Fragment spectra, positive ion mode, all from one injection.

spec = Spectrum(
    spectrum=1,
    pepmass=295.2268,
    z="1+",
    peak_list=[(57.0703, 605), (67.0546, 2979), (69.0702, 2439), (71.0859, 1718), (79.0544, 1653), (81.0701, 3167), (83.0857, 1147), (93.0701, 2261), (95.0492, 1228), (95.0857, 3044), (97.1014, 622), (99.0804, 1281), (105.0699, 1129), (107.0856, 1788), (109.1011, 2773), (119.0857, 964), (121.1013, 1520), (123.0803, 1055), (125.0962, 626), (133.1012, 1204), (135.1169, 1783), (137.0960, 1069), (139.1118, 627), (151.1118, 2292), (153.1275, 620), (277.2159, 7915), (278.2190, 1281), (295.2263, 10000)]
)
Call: Composition C18H31O3+; not identified further. RT 6.0 min.
Peak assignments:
  57.0703 = C4H9+
  67.0546 = C5H7+
  69.0702 = C5H9+
  71.0859 = C5H11+
  79.0544 = C6H7+
  81.0701 = C6H9+
  83.0857 = C6H11+
  93.0701 = C7H9+
  95.0492 = C6H7O+
  95.0857 = C7H11+
  97.1014 = C7H13+ loss of C11H18O3
  99.0804 = C6H11O+ loss of C12H20O2
  105.0699 = C8H9+ loss of C10H22O3
  107.0856 = C8H11+ loss of C10H20O3
  109.1011 = C8H13+ loss of C10H18O3
  119.0857 = C9H11+ loss of C9H20O3
  121.1013 = C9H13+ loss of C9H18O3
  123.0803 = C8H11O+ loss of C10H20O2
  125.0962 = C8H13O+ loss of C10H18O2
  133.1012 = C10H13+ loss of C8H18O3
  135.1169 = C10H15+ loss of C8H16O3
  137.0960 = C9H13O+ loss of C9H18O2
  139.1118 = C9H15O+ loss of C9H16O2
  151.1118 = C10H15O+ loss of C8H16O2
  153.1275 = C10H17O+ loss of C8H14O2
  277.2159 = C18H29O2+ loss of H2O
  295.2263 = C18H31O3+ precursor

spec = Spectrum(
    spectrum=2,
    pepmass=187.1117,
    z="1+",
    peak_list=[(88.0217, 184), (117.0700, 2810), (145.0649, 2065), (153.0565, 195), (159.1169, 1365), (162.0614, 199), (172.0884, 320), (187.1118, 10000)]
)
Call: Composition C13H15O+; not identified further. RT 6.1 min.
Peak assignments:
  117.0700 = C9H9+ loss of C4H6O
  145.0649 = C10H9O+ loss of C3H6
  159.1169 = C12H15+ loss of CO
  172.0884 = C12H12O+•
  187.1118 = C13H15O+ precursor

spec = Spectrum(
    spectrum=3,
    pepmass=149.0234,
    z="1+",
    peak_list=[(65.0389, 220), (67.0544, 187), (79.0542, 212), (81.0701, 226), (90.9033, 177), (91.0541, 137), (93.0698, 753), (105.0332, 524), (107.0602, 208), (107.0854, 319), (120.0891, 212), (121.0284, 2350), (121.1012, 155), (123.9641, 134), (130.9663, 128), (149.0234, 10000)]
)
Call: Composition C8H5O3+; not identified further. RT 6.1 min.
Peak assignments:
  65.0389 = C5H5+ loss of C3O3
  105.0332 = C7H5O+ loss of CO2
  121.0284 = C7H5O2+ loss of CO
  149.0234 = C8H5O3+ precursor

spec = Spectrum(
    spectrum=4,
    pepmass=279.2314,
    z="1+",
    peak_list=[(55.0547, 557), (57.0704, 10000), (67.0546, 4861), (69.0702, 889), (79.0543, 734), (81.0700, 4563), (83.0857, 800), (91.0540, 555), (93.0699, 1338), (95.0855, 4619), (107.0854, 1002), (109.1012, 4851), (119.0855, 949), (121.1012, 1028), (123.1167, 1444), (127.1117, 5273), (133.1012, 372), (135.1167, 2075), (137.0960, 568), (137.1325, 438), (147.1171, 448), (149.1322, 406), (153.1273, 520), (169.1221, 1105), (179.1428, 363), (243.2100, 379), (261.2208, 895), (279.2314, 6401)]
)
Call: Composition C18H31O2+; not identified further. RT 6.2 min.
Peak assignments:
  55.0547 = C4H7+
  57.0704 = C4H9+
  67.0546 = C5H7+
  69.0702 = C5H9+
  79.0543 = C6H7+
  81.0700 = C6H9+ loss of C12H22O2
  83.0857 = C6H11+ loss of C12H20O2
  91.0540 = C7H7+ loss of C11H24O2
  93.0699 = C7H9+ loss of C11H22O2
  95.0855 = C7H11+ loss of C11H20O2
  107.0854 = C8H11+ loss of C10H20O2
  109.1012 = C8H13+ loss of C10H18O2
  119.0855 = C9H11+ loss of C9H20O2
  121.1012 = C9H13+ loss of C9H18O2
  123.1167 = C9H15+ loss of C9H16O2
  127.1117 = C8H15O+ loss of C10H16O
  135.1167 = C10H15+ loss of C8H16O2
  137.0960 = C9H13O+ loss of C9H18O
  137.1325 = C10H17+ loss of C8H14O2
  147.1171 = C11H15+ loss of C7H16O2
  149.1322 = C11H17+ loss of C7H14O2
  153.1273 = C10H17O+ loss of C8H14O
  169.1221 = C10H17O2+ loss of C8H14
  261.2208 = C18H29O+ loss of H2O
  279.2314 = C18H31O2+ precursor

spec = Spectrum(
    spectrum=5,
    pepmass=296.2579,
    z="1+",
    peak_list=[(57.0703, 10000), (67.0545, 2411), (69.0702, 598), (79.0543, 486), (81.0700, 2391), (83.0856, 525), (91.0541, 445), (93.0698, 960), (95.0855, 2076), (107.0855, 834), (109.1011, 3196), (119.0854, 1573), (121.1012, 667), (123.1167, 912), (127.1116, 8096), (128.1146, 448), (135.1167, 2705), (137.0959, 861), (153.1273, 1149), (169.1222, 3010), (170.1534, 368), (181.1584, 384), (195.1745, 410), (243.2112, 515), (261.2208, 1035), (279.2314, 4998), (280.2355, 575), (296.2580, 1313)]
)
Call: Composition C18H34NO2+; not identified further. RT 6.2 min.
Peak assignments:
  57.0703 = C4H9+
  67.0545 = C5H7+
  69.0702 = C5H9+
  79.0543 = C6H7+
  81.0700 = C6H9+
  83.0856 = C6H11+
  91.0541 = C7H7+
  93.0698 = C7H9+
  95.0855 = C7H11+
  107.0855 = C8H11+ loss of C10H23NO2
  109.1011 = C8H13+ loss of C10H21NO2
  119.0854 = C9H11+ loss of C9H23NO2
  121.1012 = C9H13+ loss of C9H21NO2
  123.1167 = C9H15+ loss of C9H19NO2
  127.1116 = C8H15O+ loss of C10H19NO
  135.1167 = C10H15+ loss of C8H19NO2
  137.0959 = C9H13O+ loss of C9H21NO
  153.1273 = C10H17O+ loss of C8H17NO
  169.1222 = C10H17O2+ loss of C8H17N
  195.1745 = C13H23O+ loss of C5H11NO
  243.2112 = C18H27+ loss of 2 H2O + NH3
  261.2208 = C18H29O+ loss of H2O + NH3
  279.2314 = C18H31O2+ loss of NH3
  296.2580 = C18H34NO2+ precursor

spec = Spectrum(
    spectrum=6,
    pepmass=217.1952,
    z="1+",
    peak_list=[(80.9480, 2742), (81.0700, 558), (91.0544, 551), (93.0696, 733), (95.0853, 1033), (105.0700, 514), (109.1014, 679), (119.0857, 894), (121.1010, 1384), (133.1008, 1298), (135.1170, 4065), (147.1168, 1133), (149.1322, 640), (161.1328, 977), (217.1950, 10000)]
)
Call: Composition C16H25+; not identified further. RT 6.3 min.
Peak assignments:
  81.0700 = C6H9+ loss of C10H16
  91.0544 = C7H7+ loss of C9H18
  93.0696 = C7H9+ loss of C9H16
  95.0853 = C7H11+ loss of C9H14
  105.0700 = C8H9+ loss of C8H16
  109.1014 = C8H13+ loss of C8H12
  119.0857 = C9H11+ loss of C7H14
  121.1010 = C9H13+ loss of C7H12
  133.1008 = C10H13+ loss of C6H12
  135.1170 = C10H15+ loss of C6H10
  147.1168 = C11H15+ loss of C5H10
  149.1322 = C11H17+ loss of C5H8
  161.1328 = C12H17+ loss of C4H8
  217.1950 = C16H25+ precursor

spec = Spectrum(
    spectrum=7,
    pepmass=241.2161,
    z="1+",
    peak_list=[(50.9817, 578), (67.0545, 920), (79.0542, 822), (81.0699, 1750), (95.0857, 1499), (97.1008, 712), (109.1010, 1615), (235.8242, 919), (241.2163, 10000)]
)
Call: Composition C15H29O2+; not identified further. RT 6.3 min.
Peak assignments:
  67.0545 = C5H7+ loss of C10H22O2
  79.0542 = C6H7+ loss of C9H22O2
  81.0699 = C6H9+ loss of C9H20O2
  95.0857 = C7H11+ loss of C8H18O2
  97.1008 = C7H13+ loss of C8H16O2
  109.1010 = C8H13+ loss of C7H16O2
  241.2163 = C15H29O2+ precursor

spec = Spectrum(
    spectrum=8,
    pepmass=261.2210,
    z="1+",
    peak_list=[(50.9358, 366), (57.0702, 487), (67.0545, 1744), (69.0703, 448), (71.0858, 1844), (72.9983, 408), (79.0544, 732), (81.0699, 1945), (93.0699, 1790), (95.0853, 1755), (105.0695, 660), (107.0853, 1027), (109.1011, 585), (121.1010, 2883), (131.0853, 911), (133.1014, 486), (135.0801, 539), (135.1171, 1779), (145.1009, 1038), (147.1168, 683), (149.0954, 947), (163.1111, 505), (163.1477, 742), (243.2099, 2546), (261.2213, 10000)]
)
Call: Composition C18H29O+; not identified further. RT 6.3 min.
Peak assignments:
  57.0702 = C4H9+
  67.0545 = C5H7+ loss of C13H22O
  69.0703 = C5H9+ loss of C13H20O
  71.0858 = C5H11+ loss of C13H18O
  79.0544 = C6H7+ loss of C12H22O
  81.0699 = C6H9+ loss of C12H20O
  93.0699 = C7H9+ loss of C11H20O
  95.0853 = C7H11+ loss of C11H18O
  105.0695 = C8H9+ loss of C10H20O
  107.0853 = C8H11+ loss of C10H18O
  109.1011 = C8H13+ loss of C10H16O
  121.1010 = C9H13+ loss of C9H16O
  131.0853 = C10H11+ loss of C8H18O
  133.1014 = C10H13+ loss of C8H16O
  135.0801 = C9H11O+ loss of C9H18
  135.1171 = C10H15+ loss of C8H14O
  145.1009 = C11H13+ loss of C7H16O
  147.1168 = C11H15+ loss of C7H14O
  149.0954 = C10H13O+ loss of C8H16
  163.1111 = C11H15O+ loss of C7H14
  163.1477 = C12H19+ loss of C6H10O
  243.2099 = C18H27+ loss of H2O
  261.2213 = C18H29O+ precursor

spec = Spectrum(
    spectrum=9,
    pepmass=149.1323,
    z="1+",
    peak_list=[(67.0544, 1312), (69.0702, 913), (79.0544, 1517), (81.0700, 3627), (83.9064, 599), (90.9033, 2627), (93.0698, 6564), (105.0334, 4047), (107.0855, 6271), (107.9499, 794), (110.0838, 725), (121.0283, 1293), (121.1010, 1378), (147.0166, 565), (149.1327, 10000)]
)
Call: Composition C11H17+; not identified further. RT 6.4 min.
Peak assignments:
  67.0544 = C5H7+ loss of C6H10
  69.0702 = C5H9+ loss of C6H8
  79.0544 = C6H7+ loss of C5H10
  81.0700 = C6H9+ loss of C5H8
  93.0698 = C7H9+ loss of C4H8
  107.0855 = C8H11+ loss of C3H6
  121.1010 = C9H13+ loss of C2H4
  149.1327 = C11H17+ precursor

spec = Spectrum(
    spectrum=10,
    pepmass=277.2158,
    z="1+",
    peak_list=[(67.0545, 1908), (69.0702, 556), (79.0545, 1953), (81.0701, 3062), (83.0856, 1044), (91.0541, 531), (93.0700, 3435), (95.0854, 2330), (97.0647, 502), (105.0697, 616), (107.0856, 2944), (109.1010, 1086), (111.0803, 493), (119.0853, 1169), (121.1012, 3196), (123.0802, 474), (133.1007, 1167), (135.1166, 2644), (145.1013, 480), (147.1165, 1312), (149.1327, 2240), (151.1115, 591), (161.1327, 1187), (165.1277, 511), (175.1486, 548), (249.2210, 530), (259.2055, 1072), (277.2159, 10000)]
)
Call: Composition C18H29O2+; not identified further. RT 6.4 min.
Peak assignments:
  67.0545 = C5H7+
  69.0702 = C5H9+
  79.0545 = C6H7+ loss of C12H22O2
  81.0701 = C6H9+ loss of C12H20O2
  83.0856 = C6H11+ loss of C12H18O2
  91.0541 = C7H7+ loss of C11H22O2
  93.0700 = C7H9+ loss of C11H20O2
  95.0854 = C7H11+ loss of C11H18O2
  97.0647 = C6H9O+ loss of C12H20O
  105.0697 = C8H9+ loss of C10H20O2
  107.0856 = C8H11+ loss of C10H18O2
  109.1010 = C8H13+ loss of C10H16O2
  111.0803 = C7H11O+ loss of C11H18O
  119.0853 = C9H11+ loss of C9H18O2
  121.1012 = C9H13+ loss of C9H16O2
  123.0802 = C8H11O+ loss of C10H18O
  133.1007 = C10H13+ loss of C8H16O2
  135.1166 = C10H15+ loss of C8H14O2
  145.1013 = C11H13+ loss of C7H16O2
  147.1165 = C11H15+ loss of C7H14O2
  149.1327 = C11H17+ loss of C7H12O2
  151.1115 = C10H15O+ loss of C8H14O
  161.1327 = C12H17+ loss of C6H12O2
  165.1277 = C11H17O+ loss of C7H12O
  175.1486 = C13H19+ loss of C5H10O2
  249.2210 = C17H29O+ loss of CO
  259.2055 = C18H27O+ loss of H2O
  277.2159 = C18H29O2+ precursor

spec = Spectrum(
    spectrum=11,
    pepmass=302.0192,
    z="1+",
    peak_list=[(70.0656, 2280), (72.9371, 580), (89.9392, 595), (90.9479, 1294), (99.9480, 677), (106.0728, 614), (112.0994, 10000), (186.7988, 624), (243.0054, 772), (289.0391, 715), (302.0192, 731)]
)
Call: Unassigned. RT 6.5 min.

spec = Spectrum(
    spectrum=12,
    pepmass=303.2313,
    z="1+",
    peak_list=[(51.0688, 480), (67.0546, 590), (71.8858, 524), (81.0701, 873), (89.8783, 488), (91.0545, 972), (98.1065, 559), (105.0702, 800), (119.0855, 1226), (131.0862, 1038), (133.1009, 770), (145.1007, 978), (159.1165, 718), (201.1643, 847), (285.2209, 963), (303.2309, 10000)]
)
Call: Composition C20H31O2+; not identified further. RT 6.5 min.
Peak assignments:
  67.0546 = C5H7+
  81.0701 = C6H9+
  91.0545 = C7H7+
  105.0702 = C8H9+ loss of C12H22O2
  119.0855 = C9H11+ loss of C11H20O2
  131.0862 = C10H11+ loss of C10H20O2
  133.1009 = C10H13+ loss of C10H18O2
  145.1007 = C11H13+ loss of C9H18O2
  159.1165 = C12H15+ loss of C8H16O2
  201.1643 = C15H21+ loss of C5H10O2
  285.2209 = C20H29O+ loss of H2O
  303.2309 = C20H31O2+ precursor

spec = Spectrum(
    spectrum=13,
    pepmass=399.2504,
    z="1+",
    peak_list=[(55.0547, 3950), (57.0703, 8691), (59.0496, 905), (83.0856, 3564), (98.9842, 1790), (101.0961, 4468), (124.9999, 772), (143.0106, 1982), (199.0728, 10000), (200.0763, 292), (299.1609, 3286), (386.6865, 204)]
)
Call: [M+H]+ of C18H39O7P: Tri(butoxyethyl)phosphate, CCCCOCCOP(=O)(OCCOCCCC)OCCOCCCC. RT 6.5 min.
Candidates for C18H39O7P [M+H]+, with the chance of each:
  Tri(butoxyethyl)phosphate, CCCCOCCOP(=O)(OCCOCCCC)OCCOCCCC: 0.97
  something else: 0.03
Peak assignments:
  55.0547 = C4H7+
  57.0703 = C4H9+ (piece *CCCC)
  59.0496 = C3H7O+
  83.0856 = C6H11+
  98.9842 = H4O4P+
  101.0961 = C6H13O+ (piece *CCOCCCC)
  124.9999 = C2H6O4P+
  143.0106 = C2H8O5P+
  199.0728 = C6H16O5P+
  299.1609 = C12H28O6P+ (piece *OP(=O)(OCCOCCCC)OCCOCCCC)

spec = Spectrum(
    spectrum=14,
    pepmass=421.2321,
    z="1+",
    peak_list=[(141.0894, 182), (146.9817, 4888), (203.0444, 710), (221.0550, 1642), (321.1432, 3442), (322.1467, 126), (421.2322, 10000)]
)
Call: Ion C18H39NaO7P+, likely [M+Na]+ of C18H39O7P; structure open. Class: Organic phosphoric acids and derivatives. RT 6.5 min.
Candidates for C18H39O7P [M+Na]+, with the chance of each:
  Tri(butoxyethyl)phosphate, CCCCOCCOP(=O)(OCCOCCCC)OCCOCCCC: 0.17
  something else: 0.83
Peak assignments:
  146.9817 = C2H5NaO4P+
  203.0444 = C6H13NaO4P+
  221.0550 = C6H15NaO5P+
  321.1432 = C12H27NaO6P+ loss of C6H12O
  421.2322 = C18H39NaO7P+ precursor

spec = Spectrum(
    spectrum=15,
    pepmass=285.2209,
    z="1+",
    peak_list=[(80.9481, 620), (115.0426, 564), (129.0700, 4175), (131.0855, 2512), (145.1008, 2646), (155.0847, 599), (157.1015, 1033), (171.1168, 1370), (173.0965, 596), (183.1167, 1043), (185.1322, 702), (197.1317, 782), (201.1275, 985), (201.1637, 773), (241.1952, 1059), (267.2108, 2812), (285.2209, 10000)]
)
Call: Composition C20H29O+; not identified further. RT 6.6 min.
Peak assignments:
  129.0700 = C10H9+ loss of C10H20O
  131.0855 = C10H11+ loss of C10H18O
  145.1008 = C11H13+ loss of C9H16O
  155.0847 = C12H11+ loss of C8H18O
  157.1015 = C12H13+ loss of C8H16O
  171.1168 = C13H15+ loss of C7H14O
  173.0965 = C12H13O+ loss of C8H16
  183.1167 = C14H15+ loss of C6H14O
  185.1322 = C14H17+ loss of C6H12O
  197.1317 = C15H17+ loss of C5H12O
  201.1275 = C14H17O+ loss of C6H12
  201.1637 = C15H21+ loss of C5H8O
  241.1952 = C18H25+ loss of C2H4O
  267.2108 = C20H27+ loss of H2O
  285.2209 = C20H29O+ precursor

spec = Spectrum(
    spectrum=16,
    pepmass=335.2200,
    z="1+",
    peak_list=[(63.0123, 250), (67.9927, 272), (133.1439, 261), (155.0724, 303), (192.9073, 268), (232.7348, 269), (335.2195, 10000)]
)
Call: No annotation. RT 6.6 min.

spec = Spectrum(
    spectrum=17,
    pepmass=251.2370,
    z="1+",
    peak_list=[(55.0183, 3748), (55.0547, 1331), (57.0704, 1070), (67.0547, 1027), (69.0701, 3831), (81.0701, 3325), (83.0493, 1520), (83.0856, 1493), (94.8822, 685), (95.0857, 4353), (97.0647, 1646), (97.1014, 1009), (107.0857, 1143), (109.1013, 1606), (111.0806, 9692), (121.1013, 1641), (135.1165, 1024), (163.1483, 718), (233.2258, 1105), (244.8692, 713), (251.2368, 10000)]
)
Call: Composition C17H31O+; not identified further. RT 6.8 min.
Peak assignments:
  55.0183 = C3H3O+ loss of C14H28
  55.0547 = C4H7+ loss of C13H24O
  57.0704 = C4H9+ loss of C13H22O
  67.0547 = C5H7+ loss of C12H24O
  69.0701 = C5H9+ loss of C12H22O
  81.0701 = C6H9+ loss of C11H22O
  83.0493 = C5H7O+ loss of C12H24
  83.0856 = C6H11+ loss of C11H20O
  95.0857 = C7H11+ loss of C10H20O
  97.0647 = C6H9O+ loss of C11H22
  97.1014 = C7H13+ loss of C10H18O
  107.0857 = C8H11+ loss of C9H20O
  109.1013 = C8H13+ loss of C9H18O
  111.0806 = C7H11O+ loss of C10H20
  121.1013 = C9H13+ loss of C8H18O
  135.1165 = C10H15+ loss of C7H16O
  163.1483 = C12H19+ loss of C5H12O
  233.2258 = C17H29+ loss of H2O
  251.2368 = C17H31O+ precursor

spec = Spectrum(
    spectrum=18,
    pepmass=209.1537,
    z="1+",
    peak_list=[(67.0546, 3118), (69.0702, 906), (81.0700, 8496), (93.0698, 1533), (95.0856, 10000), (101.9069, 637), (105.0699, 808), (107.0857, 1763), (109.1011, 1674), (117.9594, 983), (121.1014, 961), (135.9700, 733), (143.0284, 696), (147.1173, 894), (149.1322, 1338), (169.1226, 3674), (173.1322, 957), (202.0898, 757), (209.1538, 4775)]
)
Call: Composition C13H21O2+; not identified further. RT 6.8 min.
Peak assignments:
  67.0546 = C5H7+ loss of C8H14O2
  69.0702 = C5H9+ loss of C8H12O2
  81.0700 = C6H9+ loss of C7H12O2
  93.0698 = C7H9+ loss of C6H12O2
  95.0856 = C7H11+ loss of C6H10O2
  105.0699 = C8H9+ loss of C5H12O2
  107.0857 = C8H11+ loss of C5H10O2
  109.1011 = C8H13+ loss of C5H8O2
  121.1014 = C9H13+ loss of C4H8O2
  147.1173 = C11H15+ loss of C2H6O2
  149.1322 = C11H17+ loss of C2H4O2
  169.1226 = C10H17O2+ loss of C3H4
  173.1322 = C13H17+ loss of 2 H2O
  209.1538 = C13H21O2+ precursor

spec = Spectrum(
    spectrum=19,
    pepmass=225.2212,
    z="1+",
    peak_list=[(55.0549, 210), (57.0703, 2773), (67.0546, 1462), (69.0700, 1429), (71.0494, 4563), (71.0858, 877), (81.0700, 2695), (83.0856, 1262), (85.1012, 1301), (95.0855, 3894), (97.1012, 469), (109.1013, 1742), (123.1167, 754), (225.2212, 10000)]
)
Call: Composition C15H29O+; not identified further. RT 6.9 min.
Peak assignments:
  55.0549 = C4H7+ loss of C11H22O
  57.0703 = C4H9+ loss of C11H20O
  67.0546 = C5H7+ loss of C10H22O
  69.0700 = C5H9+ loss of C10H20O
  71.0494 = C4H7O+ loss of C11H22
  71.0858 = C5H11+ loss of C10H18O
  81.0700 = C6H9+ loss of C9H20O
  83.0856 = C6H11+ loss of C9H18O
  85.1012 = C6H13+ loss of C9H16O
  95.0855 = C7H11+ loss of C8H18O
  97.1012 = C7H13+ loss of C8H16O
  109.1013 = C8H13+ loss of C7H16O
  123.1167 = C9H15+ loss of C6H14O
  225.2212 = C15H29O+ precursor

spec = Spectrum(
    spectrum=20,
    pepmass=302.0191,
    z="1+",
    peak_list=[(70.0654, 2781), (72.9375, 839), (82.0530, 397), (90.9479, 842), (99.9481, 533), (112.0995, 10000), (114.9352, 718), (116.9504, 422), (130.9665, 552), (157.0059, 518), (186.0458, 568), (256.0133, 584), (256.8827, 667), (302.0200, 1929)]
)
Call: Unknown. RT 7.0 min.

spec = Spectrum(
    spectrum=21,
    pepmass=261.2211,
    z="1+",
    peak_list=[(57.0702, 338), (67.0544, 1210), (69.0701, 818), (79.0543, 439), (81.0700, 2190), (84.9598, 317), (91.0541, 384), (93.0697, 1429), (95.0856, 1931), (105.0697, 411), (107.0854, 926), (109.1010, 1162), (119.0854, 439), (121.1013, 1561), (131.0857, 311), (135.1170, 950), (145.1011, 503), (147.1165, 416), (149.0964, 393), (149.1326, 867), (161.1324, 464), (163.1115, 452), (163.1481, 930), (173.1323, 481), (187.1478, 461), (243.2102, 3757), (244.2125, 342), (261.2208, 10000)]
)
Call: Composition C18H29O+; not identified further. RT 7.0 min.
Peak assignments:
  57.0702 = C4H9+
  67.0544 = C5H7+ loss of C13H22O
  69.0701 = C5H9+ loss of C13H20O
  79.0543 = C6H7+ loss of C12H22O
  81.0700 = C6H9+ loss of C12H20O
  91.0541 = C7H7+ loss of C11H22O
  93.0697 = C7H9+ loss of C11H20O
  95.0856 = C7H11+ loss of C11H18O
  105.0697 = C8H9+ loss of C10H20O
  107.0854 = C8H11+ loss of C10H18O
  109.1010 = C8H13+ loss of C10H16O
  119.0854 = C9H11+ loss of C9H18O
  121.1013 = C9H13+ loss of C9H16O
  131.0857 = C10H11+ loss of C8H18O
  135.1170 = C10H15+ loss of C8H14O
  145.1011 = C11H13+ loss of C7H16O
  147.1165 = C11H15+ loss of C7H14O
  149.0964 = C10H13O+ loss of C8H16
  149.1326 = C11H17+ loss of C7H12O
  161.1324 = C12H17+ loss of C6H12O
  163.1115 = C11H15O+ loss of C7H14
  163.1481 = C12H19+ loss of C6H10O
  173.1323 = C13H17+ loss of C5H12O
  187.1478 = C14H19+ loss of C4H10O
  243.2102 = C18H27+ loss of H2O
  261.2208 = C18H29O+ precursor

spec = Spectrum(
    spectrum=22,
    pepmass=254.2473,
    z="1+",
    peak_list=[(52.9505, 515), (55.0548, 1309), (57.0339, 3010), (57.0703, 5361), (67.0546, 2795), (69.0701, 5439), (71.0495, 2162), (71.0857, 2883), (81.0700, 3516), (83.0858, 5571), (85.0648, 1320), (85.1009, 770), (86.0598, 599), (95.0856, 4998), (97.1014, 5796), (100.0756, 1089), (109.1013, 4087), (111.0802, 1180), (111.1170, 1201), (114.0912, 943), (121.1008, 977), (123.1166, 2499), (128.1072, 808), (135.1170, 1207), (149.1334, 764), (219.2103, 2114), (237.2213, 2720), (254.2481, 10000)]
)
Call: Composition C16H32NO+; not identified further. Class: Fatty Acyls. RT 7.0 min.
Peak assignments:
  55.0548 = C4H7+ loss of C12H25NO
  57.0339 = C3H5O+ loss of C13H27N
  57.0703 = C4H9+ loss of C12H23NO
  67.0546 = C5H7+ loss of C11H25NO
  69.0701 = C5H9+ loss of C11H23NO
  71.0495 = C4H7O+ loss of C12H25N
  71.0857 = C5H11+ loss of C11H21NO
  81.0700 = C6H9+ loss of C10H23NO
  83.0858 = C6H11+ loss of C10H21NO
  85.0648 = C5H9O+ loss of C11H23N
  85.1009 = C6H13+ loss of C10H19NO
  86.0598 = C4H8NO+ loss of C12H24
  95.0856 = C7H11+ loss of C9H21NO
  97.1014 = C7H13+ loss of C9H19NO
  100.0756 = C5H10NO+ loss of C11H22
  109.1013 = C8H13+ loss of C8H19NO
  111.0802 = C7H11O+ loss of C9H21N
  111.1170 = C8H15+ loss of C8H17NO
  114.0912 = C6H12NO+ loss of C10H20
  121.1008 = C9H13+ loss of C7H19NO
  123.1166 = C9H15+ loss of C7H17NO
  128.1072 = C7H14NO+ loss of C9H18
  135.1170 = C10H15+ loss of C6H17NO
  219.2103 = C16H27+ loss of H2O + NH3
  237.2213 = C16H29O+ loss of NH3
  254.2481 = C16H32NO+ precursor

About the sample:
Organism or sample type: Mus musculus
Instrument: Q Exactive
Preparation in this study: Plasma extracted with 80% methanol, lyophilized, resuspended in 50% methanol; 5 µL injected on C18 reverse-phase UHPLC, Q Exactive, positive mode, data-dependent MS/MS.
Setting: chronic disruption of rhythms
Latitude and longitude as deposited: 40.10 N, 107.25 W
Treatment: vehicle (borate-buffered saline)
Time: day 64
Method: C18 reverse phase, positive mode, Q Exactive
Material: blood plasma
Social defeat: yes
Strain: C57BL/6N
Study: ONR Primary - plasma
Accession: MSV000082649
